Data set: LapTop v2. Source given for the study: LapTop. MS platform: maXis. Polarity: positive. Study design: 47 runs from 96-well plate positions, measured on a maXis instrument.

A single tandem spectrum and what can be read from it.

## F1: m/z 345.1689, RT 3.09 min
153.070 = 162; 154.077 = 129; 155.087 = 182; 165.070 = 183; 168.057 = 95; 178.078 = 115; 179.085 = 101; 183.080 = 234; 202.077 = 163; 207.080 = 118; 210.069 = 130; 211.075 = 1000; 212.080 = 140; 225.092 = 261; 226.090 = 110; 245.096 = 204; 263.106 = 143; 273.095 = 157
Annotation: Composition C20H25O5+; not identified further.
Annotated peaks: 153.070: C12H9+ | 165.070: C13H9+ | 178.078: C14H10+• | 179.085: C14H11+ | 183.080: C13H11O+ | 211.075: C14H11O2+ | 225.092: C15H13O2+ | 245.096: C18H13O+ | 263.106: C18H15O2+ loss of C2H10O3
